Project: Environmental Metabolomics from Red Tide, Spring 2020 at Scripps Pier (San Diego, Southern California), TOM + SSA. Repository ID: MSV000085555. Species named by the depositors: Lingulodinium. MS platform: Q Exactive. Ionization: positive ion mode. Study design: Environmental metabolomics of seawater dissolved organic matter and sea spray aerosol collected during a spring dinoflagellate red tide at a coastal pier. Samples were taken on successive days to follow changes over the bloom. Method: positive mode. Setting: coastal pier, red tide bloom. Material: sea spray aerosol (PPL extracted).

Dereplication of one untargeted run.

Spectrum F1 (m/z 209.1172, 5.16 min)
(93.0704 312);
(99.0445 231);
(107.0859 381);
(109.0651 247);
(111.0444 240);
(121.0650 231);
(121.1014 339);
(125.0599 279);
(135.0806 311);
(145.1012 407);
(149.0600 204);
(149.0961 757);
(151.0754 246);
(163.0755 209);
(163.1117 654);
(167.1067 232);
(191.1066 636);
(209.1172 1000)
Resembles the [M+H-H2O]+ spectrum of 5-(6-Methyl-6-hydroxyheptyl)furan-2(5H)-one (CC(C)(O)CCCCCC1C=CC(=O)O1, m/z 195.1380); the precursor differs by +O -H2. Ion formula C12H17O3+. The link is tentative.
Assigned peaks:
  m/z 209.1172 C12H17O3+ precursor
  m/z 191.1066 C12H15O2+ (H2O lost)
  m/z 163.1117 C11H15O+ (CH2O2 lost)
  m/z 163.0755 C10H11O2+ (C2H6O lost)
  m/z 149.0961 C10H13O+ (C2H4O2 lost)
  m/z 149.0600 C9H9O2+ (C3H8O lost)
  m/z 125.0599 C7H9O2+ (C5H8O lost)
  m/z 121.0650 C8H9O+ (C4H8O2 lost)
  m/z 111.0444 C6H7O2+ (C6H10O lost)
  m/z 109.0651 C7H9O+ (C5H8O2 lost)
  m/z 107.0859 C8H11+ (C4H6O3 lost)
  m/z 99.0445 C5H7O2+ (C7H10O lost)
  m/z 93.0704 C7H9+ (C5H8O3 lost)

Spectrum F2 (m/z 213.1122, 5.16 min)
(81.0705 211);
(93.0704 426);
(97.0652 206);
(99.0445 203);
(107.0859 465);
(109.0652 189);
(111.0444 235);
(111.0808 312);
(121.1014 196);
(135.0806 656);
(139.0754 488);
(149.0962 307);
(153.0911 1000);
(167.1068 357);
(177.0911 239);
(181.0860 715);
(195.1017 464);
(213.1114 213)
Composition C11H17O4+; not identified further.
Assigned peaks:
  m/z 213.1114 C11H17O4+ precursor
  m/z 195.1017 C11H15O3+ (H2O lost)
  m/z 181.0860 C10H13O3+ (CH4O lost)
  m/z 177.0911 C11H13O2+ (2 H2O lost)
  m/z 167.1068 C10H15O2+ (CH2O2 lost)
  m/z 153.0911 C9H13O2+ (C2H4O2 lost)
  m/z 149.0962 C10H13O+ (CH2O2 + H2O lost)
  m/z 139.0754 C8H11O2+ (C3H6O2 lost)
  m/z 111.0808 C7H11O+ (C4H6O3 lost)
  m/z 111.0444 C6H7O2+ (C5H10O2 lost)
  m/z 109.0652 C7H9O+ (C4H8O3 lost)
  m/z 107.0859 C8H11+ (C3H6O4 lost)
  m/z 99.0445 C5H7O2+ (C6H10O2 lost)
  m/z 97.0652 C6H9O+ (C5H8O3 lost)
  m/z 93.0704 C7H9+ (C4H8O4 lost)
  m/z 81.0705 C6H9+ (C5H8O4 lost)

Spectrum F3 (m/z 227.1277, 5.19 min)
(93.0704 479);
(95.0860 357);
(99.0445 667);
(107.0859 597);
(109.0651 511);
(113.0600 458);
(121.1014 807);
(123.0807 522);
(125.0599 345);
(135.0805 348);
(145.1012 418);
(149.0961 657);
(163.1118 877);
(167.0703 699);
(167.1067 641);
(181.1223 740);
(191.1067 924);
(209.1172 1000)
Ion C12H19O4+, likely [M+H]+ of C12H18O4; structure open.
Assigned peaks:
  m/z 209.1172 C12H17O3+ (H2O lost)
  m/z 191.1067 C12H15O2+ (2 H2O lost)
  m/z 181.1223 C11H17O2+ (CH2O2 lost)
  m/z 167.1067 C10H15O2+ (C2H4O2 lost)
  m/z 167.0703 C9H11O3+ (C3H8O lost)
  m/z 163.1118 C11H15O+ (CH2O2 + H2O lost)
  m/z 149.0961 C10H13O+ (C2H6O3 lost)
  m/z 145.1012 C11H13+ (CH6O4 lost)
  m/z 125.0599 C7H9O2+ (C5H10O2 lost)
  m/z 113.0600 C6H9O2+ (C6H10O2 lost)
  m/z 109.0651 C7H9O+ (C5H10O3 lost)
  m/z 107.0859 C8H11+ (C4H8O4 lost)
  m/z 99.0445 C5H7O2+ (C7H12O2 lost)
  m/z 95.0860 C7H11+ (C5H8O4 lost)
  m/z 93.0704 C7H9+ (C5H10O4 lost)

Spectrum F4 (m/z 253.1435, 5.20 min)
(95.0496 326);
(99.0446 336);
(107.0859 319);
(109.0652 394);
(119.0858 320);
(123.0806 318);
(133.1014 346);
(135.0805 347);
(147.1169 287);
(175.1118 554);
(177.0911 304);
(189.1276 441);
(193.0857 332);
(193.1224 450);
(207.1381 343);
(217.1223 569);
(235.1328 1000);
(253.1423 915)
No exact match. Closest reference: artemisinin, CC1CCC2C(C)C(=O)OC3OC4(C)CCC1C32OO4 ([M+H-H2O]+ 265.1434), shifted by -12.0000 (-C). That gives C14H21O4+. The formula is firmer than the structure.
Assigned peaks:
  m/z 253.1423 C14H21O4+ precursor
  m/z 235.1328 C14H19O3+ (H2O lost)
  m/z 217.1223 C14H17O2+ (2 H2O lost)
  m/z 207.1381 C13H19O2+ (CH2O2 lost)
  m/z 193.1224 C12H17O2+ (C2H4O2 lost)
  m/z 189.1276 C13H17O+ (CH2O2 + H2O lost)
  m/z 177.0911 C11H13O2+ (C3H8O2 lost)
  m/z 175.1118 C12H15O+ (C2H6O3 lost)
  m/z 147.1169 C11H15+ (C3H6O4 lost)
  m/z 119.0858 C9H11+ (C5H10O4 lost)
  m/z 109.0652 C7H9O+ (C7H12O3 lost)
  m/z 107.0859 C8H11+ (C6H10O4 lost)
  m/z 95.0496 C6H7O+ (C8H14O3 lost)

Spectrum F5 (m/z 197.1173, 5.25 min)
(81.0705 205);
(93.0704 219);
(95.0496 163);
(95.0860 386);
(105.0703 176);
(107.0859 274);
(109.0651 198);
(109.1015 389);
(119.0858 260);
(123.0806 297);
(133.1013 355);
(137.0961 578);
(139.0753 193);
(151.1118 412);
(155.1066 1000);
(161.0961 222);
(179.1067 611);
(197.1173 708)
Composition C11H17O3+; not identified further.
Assigned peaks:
  m/z 197.1173 C11H17O3+ precursor
  m/z 179.1067 C11H15O2+ (H2O lost)
  m/z 161.0961 C11H13O+ (2 H2O lost)
  m/z 155.1066 C9H15O2+ (C2H2O lost)
  m/z 151.1118 C10H15O+ (CH2O2 lost)
  m/z 139.0753 C8H11O2+ (C3H6O lost)
  m/z 119.0858 C9H11+ (C2H6O3 lost)
  m/z 109.1015 C8H13+ (C3H4O3 lost)
  m/z 109.0651 C7H9O+ (C4H8O2 lost)
  m/z 107.0859 C8H11+ (C3H6O3 lost)
  m/z 105.0703 C8H9+ (C3H8O3 lost)
  m/z 95.0860 C7H11+ (C4H6O3 lost)
  m/z 95.0496 C6H7O+ (C5H10O2 lost)
  m/z 93.0704 C7H9+ (C4H8O3 lost)
  m/z 81.0705 C6H9+ (C5H8O3 lost)

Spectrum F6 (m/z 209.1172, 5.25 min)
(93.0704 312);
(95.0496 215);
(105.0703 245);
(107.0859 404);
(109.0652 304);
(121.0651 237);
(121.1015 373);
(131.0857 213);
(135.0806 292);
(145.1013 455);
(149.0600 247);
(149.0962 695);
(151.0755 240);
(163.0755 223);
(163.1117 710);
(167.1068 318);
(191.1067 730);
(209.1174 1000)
Composition C12H17O3+; not identified further.
Assigned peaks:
  m/z 209.1174 C12H17O3+ precursor
  m/z 191.1067 C12H15O2+ (H2O lost)
  m/z 167.1068 C10H15O2+ (C2H2O lost)
  m/z 163.1117 C11H15O+ (CH2O2 lost)
  m/z 163.0755 C10H11O2+ (C2H6O lost)
  m/z 151.0755 C9H11O2+ (C3H6O lost)
  m/z 149.0962 C10H13O+ (C2H4O2 lost)
  m/z 149.0600 C9H9O2+ (C3H8O lost)
  m/z 145.1013 C11H13+ (CH2O2 + H2O lost)
  m/z 131.0857 C10H11+ (C2H6O3 lost)
  m/z 121.0651 C8H9O+ (C4H8O2 lost)
  m/z 109.0652 C7H9O+ (C5H8O2 lost)
  m/z 107.0859 C8H11+ (C4H6O3 lost)
  m/z 105.0703 C8H9+ (C4H8O3 lost)
  m/z 95.0496 C6H7O+ (C6H10O2 lost)
  m/z 93.0704 C7H9+ (C5H8O3 lost)

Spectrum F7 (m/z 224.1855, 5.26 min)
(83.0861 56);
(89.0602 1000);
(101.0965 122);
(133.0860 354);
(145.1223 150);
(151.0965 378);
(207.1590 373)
[M+NH4]+ of C10H22O4: Triethylene glycol monobutyl ether, CCCCOCCOCCOCCO.
Chance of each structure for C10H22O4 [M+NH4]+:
  Triethylene glycol monobutyl ether, CCCCOCCOCCOCCO, p=0.96
  something else, p=0.04
Assigned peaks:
  m/z 207.1590 C10H23O4+ (NH3 lost)
  m/z 151.0965 C6H15O4+ (C4H11N lost)
  m/z 145.1223 C8H17O2+ (C2H9NO2 lost)
  m/z 101.0965 C6H13O+ (C4H13NO3 lost)
  m/z 89.0602 C4H9O2+ (C6H17NO2 lost)
  m/z 83.0861 C6H11+ (C4H15NO4 lost)

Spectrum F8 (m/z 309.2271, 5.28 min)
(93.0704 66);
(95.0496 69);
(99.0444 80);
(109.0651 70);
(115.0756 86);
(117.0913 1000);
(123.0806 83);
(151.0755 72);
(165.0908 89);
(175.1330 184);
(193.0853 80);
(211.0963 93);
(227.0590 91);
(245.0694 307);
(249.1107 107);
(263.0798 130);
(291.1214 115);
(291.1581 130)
Ion C15H33O6+, likely [M+H]+ of C15H32O6; structure open.
Chance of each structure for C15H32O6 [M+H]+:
  OCCCOCCCOCCCOCCCOCCCO, p=0.09
  PPG (5), CC(O)COC(C)COC(C)COC(C)COC(C)CO, p=0.06
  something else, p=0.85
Assigned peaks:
  m/z 175.1330 C9H19O3+ (C6H14O3 lost)
  m/z 165.0908 C10H13O2+ (C5H20O4 lost)
  m/z 151.0755 C9H11O2+ (C6H22O4 lost)
  m/z 117.0913 C6H13O2+ (C9H20O4 lost)
  m/z 115.0756 C6H11O2+ (C9H22O4 lost)
  m/z 109.0651 C7H9O+
  m/z 99.0444 C5H7O2+
  m/z 95.0496 C6H7O+
  m/z 93.0704 C7H9+

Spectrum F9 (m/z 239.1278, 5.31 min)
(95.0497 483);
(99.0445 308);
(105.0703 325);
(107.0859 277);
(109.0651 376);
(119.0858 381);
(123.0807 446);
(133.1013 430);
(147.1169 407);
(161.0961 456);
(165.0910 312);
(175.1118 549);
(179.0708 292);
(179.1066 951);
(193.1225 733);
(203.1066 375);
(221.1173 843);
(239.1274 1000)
Level 3: related to the [M+H-H2O]+ ion of artemisinin, CC1CCC2C(C)C(=O)OC3OC4(C)CCC1C32OO4, with -C2H2 (-26.0157 Da). Ion formula C13H19O4+. The scaffold is a hypothesis.
Assigned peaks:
  m/z 239.1274 C13H19O4+ precursor
  m/z 221.1173 C13H17O3+ (H2O lost)
  m/z 203.1066 C13H15O2+ (2 H2O lost)
  m/z 193.1225 C12H17O2+ (CH2O2 lost)
  m/z 179.1066 C11H15O2+ (C2H4O2 lost)
  m/z 175.1118 C12H15O+ (CH2O2 + H2O lost)
  m/z 165.0910 C10H13O2+ (C3H6O2 lost)
  m/z 161.0961 C11H13O+ (C2H6O3 lost)
  m/z 147.1169 C11H15+ (C2H4O4 lost)
  m/z 119.0858 C9H11+ (C4H8O4 lost)
  m/z 109.0651 C7H9O+ (C6H10O3 lost)
  m/z 107.0859 C8H11+ (C5H8O4 lost)
  m/z 105.0703 C8H9+ (C5H10O4 lost)
  m/z 99.0445 C5H7O2+ (C8H12O2 lost)
  m/z 95.0497 C6H7O+ (C7H12O3 lost)

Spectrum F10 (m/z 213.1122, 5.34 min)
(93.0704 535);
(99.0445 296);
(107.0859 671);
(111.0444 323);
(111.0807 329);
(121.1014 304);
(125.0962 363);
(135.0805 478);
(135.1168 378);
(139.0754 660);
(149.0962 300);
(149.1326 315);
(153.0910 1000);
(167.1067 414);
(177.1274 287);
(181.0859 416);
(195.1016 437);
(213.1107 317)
Ion C11H17O4+, likely [M+H]+ of C11H16O4; structure open.
Assigned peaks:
  m/z 213.1107 C11H17O4+ precursor
  m/z 195.1016 C11H15O3+ (H2O lost)
  m/z 181.0859 C10H13O3+ (CH4O lost)
  m/z 167.1067 C10H15O2+ (CH2O2 lost)
  m/z 153.0910 C9H13O2+ (C2H4O2 lost)
  m/z 149.0962 C10H13O+ (CH2O2 + H2O lost)
  m/z 139.0754 C8H11O2+ (C3H6O2 lost)
  m/z 135.1168 C10H15+ (CH2O4 lost)
  m/z 125.0962 C8H13O+ (C3H4O3 lost)
  m/z 111.0807 C7H11O+ (C4H6O3 lost)
  m/z 111.0444 C6H7O2+ (C5H10O2 lost)
  m/z 107.0859 C8H11+ (C3H6O4 lost)
  m/z 99.0445 C5H7O2+ (C6H10O2 lost)
  m/z 93.0704 C7H9+ (C4H8O4 lost)

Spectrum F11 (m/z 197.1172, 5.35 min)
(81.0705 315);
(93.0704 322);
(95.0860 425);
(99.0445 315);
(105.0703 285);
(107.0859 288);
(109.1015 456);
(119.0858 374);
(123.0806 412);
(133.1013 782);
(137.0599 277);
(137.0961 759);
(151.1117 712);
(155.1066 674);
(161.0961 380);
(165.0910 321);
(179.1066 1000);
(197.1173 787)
Level 3: related to the [M+H-H2O]+ ion of 5-(6-Methyl-6-hydroxyheptyl)furan-2(5H)-one, CC(C)(O)CCCCCC1C=CC(=O)O1, with +O -CH2 (+1.9793 Da). That gives C11H17O3+. The formula is firmer than the structure.
Assigned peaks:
  m/z 197.1173 C11H17O3+ precursor
  m/z 179.1066 C11H15O2+ (H2O lost)
  m/z 161.0961 C11H13O+ (2 H2O lost)
  m/z 151.1117 C10H15O+ (CH2O2 lost)
  m/z 137.0599 C8H9O2+ (C3H8O lost)
  m/z 119.0858 C9H11+ (C2H6O3 lost)
  m/z 109.1015 C8H13+ (C3H4O3 lost)
  m/z 107.0859 C8H11+ (C3H6O3 lost)
  m/z 105.0703 C8H9+ (C3H8O3 lost)
  m/z 99.0445 C5H7O2+ (C6H10O lost)
  m/z 95.0860 C7H11+ (C4H6O3 lost)
  m/z 93.0704 C7H9+ (C4H8O3 lost)
  m/z 81.0705 C6H9+ (C5H8O3 lost)

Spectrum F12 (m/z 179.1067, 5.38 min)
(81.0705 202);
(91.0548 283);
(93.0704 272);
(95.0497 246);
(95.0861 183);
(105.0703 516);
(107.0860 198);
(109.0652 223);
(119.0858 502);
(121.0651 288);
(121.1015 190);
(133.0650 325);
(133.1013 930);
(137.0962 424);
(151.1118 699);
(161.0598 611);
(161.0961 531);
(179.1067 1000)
Composition C11H15O2+; not identified further.
Assigned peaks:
  m/z 179.1067 C11H15O2+ precursor
  m/z 161.0961 C11H13O+ (H2O lost)
  m/z 151.1118 C10H15O+ (CO lost)
  m/z 133.0650 C9H9O+ (C2H6O lost)
  m/z 121.0651 C8H9O+ (C3H6O lost)
  m/z 119.0858 C9H11+ (C2H4O2 lost)
  m/z 109.0652 C7H9O+ (C4H6O lost)
  m/z 107.0860 C8H11+ (C3H4O2 lost)
  m/z 105.0703 C8H9+ (C3H6O2 lost)
  m/z 95.0861 C7H11+ (C4H4O2 lost)
  m/z 95.0497 C6H7O+ (C5H8O lost)
  m/z 93.0704 C7H9+ (C4H6O2 lost)
  m/z 91.0548 C7H7+ (C4H8O2 lost)
  m/z 81.0705 C6H9+ (C5H6O2 lost)

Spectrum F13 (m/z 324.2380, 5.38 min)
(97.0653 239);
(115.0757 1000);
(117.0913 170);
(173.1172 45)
Ion C15H34NO6+, likely [M+NH4]+ of C15H30O6; structure open.
Assigned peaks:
  m/z 173.1172 C9H17O3+ (C6H17NO3 lost)
  m/z 117.0913 C6H13O2+
  m/z 115.0757 C6H11O2+
  m/z 97.0653 C6H9O+

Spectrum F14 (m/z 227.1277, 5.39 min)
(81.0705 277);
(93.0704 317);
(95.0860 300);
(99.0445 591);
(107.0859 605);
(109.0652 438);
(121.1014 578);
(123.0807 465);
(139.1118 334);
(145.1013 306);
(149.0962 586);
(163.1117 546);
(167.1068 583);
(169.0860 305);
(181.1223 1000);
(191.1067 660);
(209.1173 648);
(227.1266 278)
Ion C12H19O4+, likely [M+H]+ of C12H18O4; structure open.
Assigned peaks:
  m/z 227.1266 C12H19O4+ precursor
  m/z 209.1173 C12H17O3+ (H2O lost)
  m/z 191.1067 C12H15O2+ (2 H2O lost)
  m/z 181.1223 C11H17O2+ (CH2O2 lost)
  m/z 169.0860 C9H13O3+ (C3H6O lost)
  m/z 167.1068 C10H15O2+ (C2H4O2 lost)
  m/z 163.1117 C11H15O+ (CH2O2 + H2O lost)
  m/z 149.0962 C10H13O+ (C2H6O3 lost)
  m/z 145.1013 C11H13+ (CH6O4 lost)
  m/z 139.1118 C9H15O+ (C3H4O3 lost)
  m/z 109.0652 C7H9O+ (C5H10O3 lost)
  m/z 107.0859 C8H11+ (C4H8O4 lost)
  m/z 99.0445 C5H7O2+ (C7H12O2 lost)
  m/z 95.0860 C7H11+ (C5H8O4 lost)
  m/z 93.0704 C7H9+ (C5H10O4 lost)
  m/z 81.0705 C6H9+ (C6H10O4 lost)

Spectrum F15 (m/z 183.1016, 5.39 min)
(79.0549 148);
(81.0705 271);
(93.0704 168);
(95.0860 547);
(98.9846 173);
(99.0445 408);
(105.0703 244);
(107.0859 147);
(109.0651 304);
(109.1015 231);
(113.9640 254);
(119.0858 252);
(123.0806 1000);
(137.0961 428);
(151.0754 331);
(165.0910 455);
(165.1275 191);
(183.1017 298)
Ion C10H15O3+, likely [M+H]+ of C10H14O3; structure open.
Assigned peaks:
  m/z 183.1017 C10H15O3+ precursor
  m/z 165.0910 C10H13O2+ (H2O lost)
  m/z 151.0754 C9H11O2+ (CH4O lost)
  m/z 119.0858 C9H11+ (CH2O2 + H2O lost)
  m/z 109.1015 C8H13+ (C2H2O3 lost)
  m/z 109.0651 C7H9O+ (C3H6O2 lost)
  m/z 107.0859 C8H11+ (C2H4O3 lost)
  m/z 105.0703 C8H9+ (C2H6O3 lost)
  m/z 99.0445 C5H7O2+ (C5H8O lost)
  m/z 95.0860 C7H11+ (C3H4O3 lost)
  m/z 93.0704 C7H9+ (C3H6O3 lost)
  m/z 81.0705 C6H9+ (C4H6O3 lost)
  m/z 79.0549 C6H7+ (C4H8O3 lost)

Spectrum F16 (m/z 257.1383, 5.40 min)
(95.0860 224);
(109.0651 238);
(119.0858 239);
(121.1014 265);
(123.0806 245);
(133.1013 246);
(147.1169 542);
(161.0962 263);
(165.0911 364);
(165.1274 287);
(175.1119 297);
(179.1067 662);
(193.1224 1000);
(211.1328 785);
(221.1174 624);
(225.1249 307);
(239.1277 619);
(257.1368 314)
Ion C13H21O5+, likely [M+H]+ of C13H20O5; structure open.
Assigned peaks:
  m/z 257.1368 C13H21O5+ precursor
  m/z 239.1277 C13H19O4+ (H2O lost)
  m/z 221.1174 C13H17O3+ (2 H2O lost)
  m/z 211.1328 C12H19O3+ (CH2O2 lost)
  m/z 193.1224 C12H17O2+ (CH2O2 + H2O lost)
  m/z 179.1067 C11H15O2+ (C2H6O3 lost)
  m/z 175.1119 C12H15O+ (CH6O4 lost)
  m/z 165.1274 C11H17O+ (C2H4O4 lost)
  m/z 165.0911 C10H13O2+ (C3H8O3 lost)
  m/z 161.0962 C11H13O+ (C2H8O4 lost)
  m/z 147.1169 C11H15+ (C2H6O5 lost)
  m/z 119.0858 C9H11+ (C4H10O5 lost)
  m/z 109.0651 C7H9O+ (C6H12O4 lost)
  m/z 95.0860 C7H11+ (C6H10O5 lost)

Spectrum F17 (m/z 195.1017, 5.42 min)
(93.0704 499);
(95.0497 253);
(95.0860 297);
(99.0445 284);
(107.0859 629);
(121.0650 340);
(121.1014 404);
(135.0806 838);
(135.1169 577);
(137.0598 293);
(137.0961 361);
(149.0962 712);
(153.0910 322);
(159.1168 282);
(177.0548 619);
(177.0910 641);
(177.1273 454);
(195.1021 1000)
Composition C11H15O3+; not identified further.
Assigned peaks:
  m/z 195.1021 C11H15O3+ precursor
  m/z 177.0910 C11H13O2+ (H2O lost)
  m/z 153.0910 C9H13O2+ (C2H2O lost)
  m/z 149.0962 C10H13O+ (CH2O2 lost)
  m/z 137.0598 C8H9O2+ (C3H6O lost)
  m/z 121.0650 C8H9O+ (C3H6O2 lost)
  m/z 107.0859 C8H11+ (C3H4O3 lost)
  m/z 99.0445 C5H7O2+ (C6H8O lost)
  m/z 95.0860 C7H11+ (C4H4O3 lost)
  m/z 95.0497 C6H7O+ (C5H8O2 lost)
  m/z 93.0704 C7H9+ (C4H6O3 lost)

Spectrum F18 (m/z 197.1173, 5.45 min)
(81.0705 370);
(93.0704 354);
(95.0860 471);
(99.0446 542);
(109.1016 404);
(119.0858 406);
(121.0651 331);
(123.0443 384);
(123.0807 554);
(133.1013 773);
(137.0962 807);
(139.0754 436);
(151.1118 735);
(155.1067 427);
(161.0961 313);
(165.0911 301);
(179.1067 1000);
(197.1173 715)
Level 3: related to the [M+H-H2O]+ ion of 5-(6-Methyl-6-hydroxyheptyl)furan-2(5H)-one, CC(C)(O)CCCCCC1C=CC(=O)O1, with +O -CH2 (+1.9793 Da). That gives C11H17O3+. The link is tentative.
Assigned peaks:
  m/z 197.1173 C11H17O3+ precursor
  m/z 179.1067 C11H15O2+ (H2O lost)
  m/z 161.0961 C11H13O+ (2 H2O lost)
  m/z 151.1118 C10H15O+ (CH2O2 lost)
  m/z 139.0754 C8H11O2+ (C3H6O lost)
  m/z 123.0443 C7H7O2+ (C4H10O lost)
  m/z 121.0651 C8H9O+ (C3H8O2 lost)
  m/z 119.0858 C9H11+ (C2H6O3 lost)
  m/z 109.1016 C8H13+ (C3H4O3 lost)
  m/z 99.0446 C5H7O2+ (C6H10O lost)
  m/z 95.0860 C7H11+ (C4H6O3 lost)
  m/z 93.0704 C7H9+ (C4H8O3 lost)
  m/z 81.0705 C6H9+ (C5H8O3 lost)

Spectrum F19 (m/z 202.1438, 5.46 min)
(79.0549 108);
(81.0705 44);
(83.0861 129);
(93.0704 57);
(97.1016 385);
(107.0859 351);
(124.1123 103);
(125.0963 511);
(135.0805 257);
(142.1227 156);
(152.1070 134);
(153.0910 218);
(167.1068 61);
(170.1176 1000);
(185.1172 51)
Ion C10H20NO3+, likely [M+H]+ of C10H19NO3; structure open.
Chance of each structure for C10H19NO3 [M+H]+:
  methyl 9-amino-9-oxononanoate, COC(=O)CCCCCCCC(N)=O, p=0.42
  10-amino-10-oxodecanoic acid, NC(=O)CCCCCCCCC(=O)O, p=0.03
  8-amino-3,6-dimethyl-8-oxooctanoic acid, CC(CCC(C)CC(=O)O)CC(N)=O, p=0.03
  something else, p=0.52
Assigned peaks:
  m/z 185.1172 C10H17O3+ (NH3 lost)
  m/z 170.1176 C9H16NO2+ (CH4O lost)
  m/z 167.1068 C10H15O2+ (H2O + NH3 lost)
  m/z 153.0910 C9H13O2+ (CH7NO lost)
  m/z 152.1070 C9H14NO+ (CH6O2 lost)
  m/z 142.1227 C8H16NO+ (C2H4O2 lost)
  m/z 125.0963 C8H13O+ (C2H7NO2 lost)
  m/z 124.1123 C8H14N+ (C2H6O3 lost)
  m/z 107.0859 C8H11+ (C2H9NO3 lost)
  m/z 97.1016 C7H13+ (C3H7NO3 lost)
  m/z 93.0704 C7H9+ (C3H11NO3 lost)
  m/z 83.0861 C6H11+ (C4H9NO3 lost)
  m/z 81.0705 C6H9+ (C4H11NO3 lost)
  m/z 79.0549 C6H7+ (C4H13NO3 lost)

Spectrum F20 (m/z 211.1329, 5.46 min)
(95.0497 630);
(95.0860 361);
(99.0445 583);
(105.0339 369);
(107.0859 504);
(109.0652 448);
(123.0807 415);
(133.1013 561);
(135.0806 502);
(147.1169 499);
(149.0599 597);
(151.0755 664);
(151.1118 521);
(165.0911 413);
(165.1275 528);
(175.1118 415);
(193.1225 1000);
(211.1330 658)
Composition C12H19O3+; not identified further.
Assigned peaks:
  m/z 211.1330 C12H19O3+ precursor
  m/z 193.1225 C12H17O2+ (H2O lost)
  m/z 175.1118 C12H15O+ (2 H2O lost)
  m/z 165.1275 C11H17O+ (CH2O2 lost)
  m/z 165.0911 C10H13O2+ (C2H6O lost)
  m/z 151.1118 C10H15O+ (C2H4O2 lost)
  m/z 151.0755 C9H11O2+ (C3H8O lost)
  m/z 149.0599 C9H9O2+ (C3H10O lost)
  m/z 147.1169 C11H15+ (CH2O2 + H2O lost)
  m/z 109.0652 C7H9O+ (C5H10O2 lost)
  m/z 107.0859 C8H11+ (C4H8O3 lost)
  m/z 105.0339 C7H5O+ (C5H14O2 lost)
  m/z 99.0445 C5H7O2+ (C7H12O lost)
  m/z 95.0860 C7H11+ (C5H8O3 lost)
  m/z 95.0497 C6H7O+ (C6H12O2 lost)

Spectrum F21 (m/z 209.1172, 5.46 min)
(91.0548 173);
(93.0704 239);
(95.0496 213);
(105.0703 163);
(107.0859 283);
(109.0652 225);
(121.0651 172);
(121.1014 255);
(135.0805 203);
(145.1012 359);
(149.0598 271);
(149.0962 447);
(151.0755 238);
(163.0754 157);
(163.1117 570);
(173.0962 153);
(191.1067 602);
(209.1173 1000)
Composition C12H17O3+; not identified further.
Assigned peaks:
  m/z 209.1173 C12H17O3+ precursor
  m/z 191.1067 C12H15O2+ (H2O lost)
  m/z 173.0962 C12H13O+ (2 H2O lost)
  m/z 163.1117 C11H15O+ (CH2O2 lost)
  m/z 163.0754 C10H11O2+ (C2H6O lost)
  m/z 151.0755 C9H11O2+ (C3H6O lost)
  m/z 149.0962 C10H13O+ (C2H4O2 lost)
  m/z 149.0598 C9H9O2+ (C3H8O lost)
  m/z 145.1012 C11H13+ (CH2O2 + H2O lost)
  m/z 121.0651 C8H9O+ (C4H8O2 lost)
  m/z 109.0652 C7H9O+ (C5H8O2 lost)
  m/z 107.0859 C8H11+ (C4H6O3 lost)
  m/z 105.0703 C8H9+ (C4H8O3 lost)
  m/z 95.0496 C6H7O+ (C6H10O2 lost)
  m/z 93.0704 C7H9+ (C5H8O3 lost)
  m/z 91.0548 C7H7+ (C5H10O3 lost)

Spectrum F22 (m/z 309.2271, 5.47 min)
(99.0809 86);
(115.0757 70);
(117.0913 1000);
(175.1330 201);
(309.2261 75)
Ion C15H33O6+, likely [M+H]+ of C15H32O6; structure open.
Chance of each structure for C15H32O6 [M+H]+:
  PPG (5), CC(O)COC(C)COC(C)COC(C)COC(C)CO, p=0.20
  OCCCOCCCOCCCOCCCOCCCO, p=0.10
  CC(O)COCC(C)OC(C)COCC(C)OC(C)CO, p=0.08
  CC(O)COC(C)COCC(C)OCC(C)OCC(C)O, p=0.05
  CC(O)COCC(C)OCC(C)OCC(C)OCC(C)O (in silico), p=0.03
  something else, p=0.54
Assigned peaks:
  m/z 309.2261 C15H33O6+ precursor
  m/z 175.1330 C9H19O3+ (C6H14O3 lost)
  m/z 117.0913 C6H13O2+ (C9H20O4 lost)
  m/z 115.0757 C6H11O2+ (C9H22O4 lost)
  m/z 99.0809 C6H11O+

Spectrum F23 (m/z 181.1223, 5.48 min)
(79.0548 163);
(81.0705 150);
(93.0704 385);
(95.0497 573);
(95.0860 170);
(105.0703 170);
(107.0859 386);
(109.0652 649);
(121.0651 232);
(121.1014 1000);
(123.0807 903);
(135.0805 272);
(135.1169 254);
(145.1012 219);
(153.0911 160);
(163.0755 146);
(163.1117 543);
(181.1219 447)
Composition C11H17O2+; not identified further.
Assigned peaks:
  m/z 181.1219 C11H17O2+ precursor
  m/z 163.1117 C11H15O+ (H2O lost)
  m/z 153.0911 C9H13O2+ (C2H4 lost)
  m/z 145.1012 C11H13+ (2 H2O lost)
  m/z 135.1169 C10H15+ (CH2O2 lost)
  m/z 121.0651 C8H9O+ (C3H8O lost)
  m/z 109.0652 C7H9O+ (C4H8O lost)
  m/z 107.0859 C8H11+ (C3H6O2 lost)
  m/z 105.0703 C8H9+ (C3H8O2 lost)
  m/z 95.0860 C7H11+ (C4H6O2 lost)
  m/z 95.0497 C6H7O+ (C5H10O lost)
  m/z 93.0704 C7H9+ (C4H8O2 lost)
  m/z 81.0705 C6H9+ (C5H8O2 lost)
  m/z 79.0548 C6H7+ (C5H10O2 lost)

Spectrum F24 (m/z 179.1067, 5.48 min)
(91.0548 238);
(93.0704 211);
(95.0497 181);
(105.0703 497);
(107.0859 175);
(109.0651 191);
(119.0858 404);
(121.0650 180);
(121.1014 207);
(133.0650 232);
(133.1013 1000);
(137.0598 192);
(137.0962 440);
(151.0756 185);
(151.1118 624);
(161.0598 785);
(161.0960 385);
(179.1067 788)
Composition C11H15O2+; not identified further.
Assigned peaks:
  m/z 179.1067 C11H15O2+ precursor
  m/z 161.0960 C11H13O+ (H2O lost)
  m/z 151.1118 C10H15O+ (CO lost)
  m/z 151.0756 C9H11O2+ (C2H4 lost)
  m/z 137.0598 C8H9O2+ (C3H6 lost)
  m/z 133.0650 C9H9O+ (C2H6O lost)
  m/z 121.0650 C8H9O+ (C3H6O lost)
  m/z 119.0858 C9H11+ (C2H4O2 lost)
  m/z 109.0651 C7H9O+ (C4H6O lost)
  m/z 107.0859 C8H11+ (C3H4O2 lost)
  m/z 105.0703 C8H9+ (C3H6O2 lost)
  m/z 95.0497 C6H7O+ (C5H8O lost)
  m/z 93.0704 C7H9+ (C4H6O2 lost)
  m/z 91.0548 C7H7+ (C4H8O2 lost)

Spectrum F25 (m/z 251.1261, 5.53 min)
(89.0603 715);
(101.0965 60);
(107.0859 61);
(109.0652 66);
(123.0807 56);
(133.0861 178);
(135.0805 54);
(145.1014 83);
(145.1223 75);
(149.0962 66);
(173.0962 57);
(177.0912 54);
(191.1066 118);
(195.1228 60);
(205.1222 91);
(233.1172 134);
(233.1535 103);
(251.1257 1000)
Ion C12H20NaO4+, likely [M+Na]+ of C12H20O4; structure open.
Assigned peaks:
  m/z 251.1257 C12H20NaO4+ precursor
  m/z 191.1066 C12H15O2+ (H5NaO2 lost)
  m/z 177.0912 C11H13O2+ (CH7NaO2 lost)
  m/z 173.0962 C12H13O+ (H7NaO3 lost)
  m/z 149.0962 C10H13O+ (C2H7NaO3 lost)
  m/z 145.1223 C8H17O2+ (C4H3NaO2 lost)
  m/z 145.1014 C11H13+ (CH7NaO4 lost)
  m/z 109.0652 C7H9O+ (C5H11NaO3 lost)
  m/z 107.0859 C8H11+ (C4H9NaO4 lost)
  m/z 101.0965 C6H13O+ (C6H7NaO3 lost)
  m/z 89.0603 C4H9O2+ (C8H11NaO2 lost)

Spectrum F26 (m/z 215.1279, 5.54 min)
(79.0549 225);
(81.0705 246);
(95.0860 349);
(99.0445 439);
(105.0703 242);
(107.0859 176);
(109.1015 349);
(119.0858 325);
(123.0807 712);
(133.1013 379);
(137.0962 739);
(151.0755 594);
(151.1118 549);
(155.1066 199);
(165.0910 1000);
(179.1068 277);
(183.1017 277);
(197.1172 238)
Ion C11H19O4+, likely [M+H]+ of C11H18O4; structure open.
Assigned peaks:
  m/z 197.1172 C11H17O3+ (H2O lost)
  m/z 183.1017 C10H15O3+ (CH4O lost)
  m/z 179.1068 C11H15O2+ (2 H2O lost)
  m/z 165.0910 C10H13O2+ (CH6O2 lost)
  m/z 155.1066 C9H15O2+ (C2H4O2 lost)
  m/z 151.1118 C10H15O+ (CH2O2 + H2O lost)
  m/z 151.0755 C9H11O2+ (C2H8O2 lost)
  m/z 119.0858 C9H11+ (C2H8O4 lost)
  m/z 109.1015 C8H13+ (C3H6O4 lost)
  m/z 107.0859 C8H11+ (C3H8O4 lost)
  m/z 105.0703 C8H9+ (C3H10O4 lost)
  m/z 99.0445 C5H7O2+ (C6H12O2 lost)
  m/z 95.0860 C7H11+ (C4H8O4 lost)
  m/z 81.0705 C6H9+ (C5H10O4 lost)
  m/z 79.0549 C6H7+ (C5H12O4 lost)

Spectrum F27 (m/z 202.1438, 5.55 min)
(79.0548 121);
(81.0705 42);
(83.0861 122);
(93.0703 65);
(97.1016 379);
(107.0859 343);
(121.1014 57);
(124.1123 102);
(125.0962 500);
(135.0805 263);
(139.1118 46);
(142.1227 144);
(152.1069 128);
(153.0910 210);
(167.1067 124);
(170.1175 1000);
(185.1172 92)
Ion C10H20NO3+, likely [M+H]+ of C10H19NO3; structure open. Class: Fatty Acyls.
Chance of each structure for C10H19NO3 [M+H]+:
  methyl 9-amino-9-oxononanoate, COC(=O)CCCCCCCC(N)=O, p=0.42
  10-amino-10-oxodecanoic acid, NC(=O)CCCCCCCCC(=O)O, p=0.03
  8-amino-3,6-dimethyl-8-oxooctanoic acid, CC(CCC(C)CC(=O)O)CC(N)=O, p=0.03
  something else, p=0.52
Assigned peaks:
  m/z 185.1172 C10H17O3+ (NH3 lost)
  m/z 170.1175 C9H16NO2+ (CH4O lost)
  m/z 167.1067 C10H15O2+ (H2O + NH3 lost)
  m/z 153.0910 C9H13O2+ (CH7NO lost)
  m/z 152.1069 C9H14NO+ (CH6O2 lost)
  m/z 142.1227 C8H16NO+ (C2H4O2 lost)
  m/z 139.1118 C9H15O+ (CH5NO2 lost)
  m/z 125.0962 C8H13O+ (C2H7NO2 lost)
  m/z 124.1123 C8H14N+ (C2H6O3 lost)
  m/z 107.0859 C8H11+ (C2H9NO3 lost)
  m/z 97.1016 C7H13+ (C3H7NO3 lost)
  m/z 93.0703 C7H9+ (C3H11NO3 lost)
  m/z 83.0861 C6H11+ (C4H9NO3 lost)
  m/z 81.0705 C6H9+ (C4H11NO3 lost)
  m/z 79.0548 C6H7+ (C4H13NO3 lost)

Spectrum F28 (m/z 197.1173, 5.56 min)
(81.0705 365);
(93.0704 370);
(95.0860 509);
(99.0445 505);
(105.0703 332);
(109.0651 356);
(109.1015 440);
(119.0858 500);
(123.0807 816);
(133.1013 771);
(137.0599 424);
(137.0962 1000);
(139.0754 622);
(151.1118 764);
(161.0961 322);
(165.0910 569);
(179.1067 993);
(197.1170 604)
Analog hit: 5-(6-Methyl-6-hydroxyheptyl)furan-2(5H)-one | CC(C)(O)CCCCCC1C=CC(=O)O1 | [M+H-H2O]+ | delta +1.9793 | +O -CH2. That gives C11H17O3+. The link is tentative. Possibly an in-source product of F26.
Assigned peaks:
  m/z 197.1170 C11H17O3+ precursor
  m/z 179.1067 C11H15O2+ (H2O lost)
  m/z 161.0961 C11H13O+ (2 H2O lost)
  m/z 151.1118 C10H15O+ (CH2O2 lost)
  m/z 139.0754 C8H11O2+ (C3H6O lost)
  m/z 137.0599 C8H9O2+ (C3H8O lost)
  m/z 119.0858 C9H11+ (C2H6O3 lost)
  m/z 109.1015 C8H13+ (C3H4O3 lost)
  m/z 109.0651 C7H9O+ (C4H8O2 lost)
  m/z 105.0703 C8H9+ (C3H8O3 lost)
  m/z 99.0445 C5H7O2+ (C6H10O lost)
  m/z 95.0860 C7H11+ (C4H6O3 lost)
  m/z 93.0704 C7H9+ (C4H8O3 lost)
  m/z 81.0705 C6H9+ (C5H8O3 lost)

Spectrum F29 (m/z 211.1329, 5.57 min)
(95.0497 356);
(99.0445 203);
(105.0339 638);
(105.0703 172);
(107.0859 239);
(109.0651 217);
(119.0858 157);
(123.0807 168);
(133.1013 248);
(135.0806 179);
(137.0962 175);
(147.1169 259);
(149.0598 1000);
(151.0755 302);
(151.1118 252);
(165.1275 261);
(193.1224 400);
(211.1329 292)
Composition C12H19O3+; not identified further.
Assigned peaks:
  m/z 211.1329 C12H19O3+ precursor
  m/z 193.1224 C12H17O2+ (H2O lost)
  m/z 165.1275 C11H17O+ (CH2O2 lost)
  m/z 151.1118 C10H15O+ (C2H4O2 lost)
  m/z 151.0755 C9H11O2+ (C3H8O lost)
  m/z 149.0598 C9H9O2+ (C3H10O lost)
  m/z 147.1169 C11H15+ (CH2O2 + H2O lost)
  m/z 119.0858 C9H11+ (C3H8O3 lost)
  m/z 109.0651 C7H9O+ (C5H10O2 lost)
  m/z 107.0859 C8H11+ (C4H8O3 lost)
  m/z 105.0703 C8H9+ (C4H10O3 lost)
  m/z 105.0339 C7H5O+ (C5H14O2 lost)
  m/z 99.0445 C5H7O2+ (C7H12O lost)
  m/z 95.0497 C6H7O+ (C6H12O2 lost)
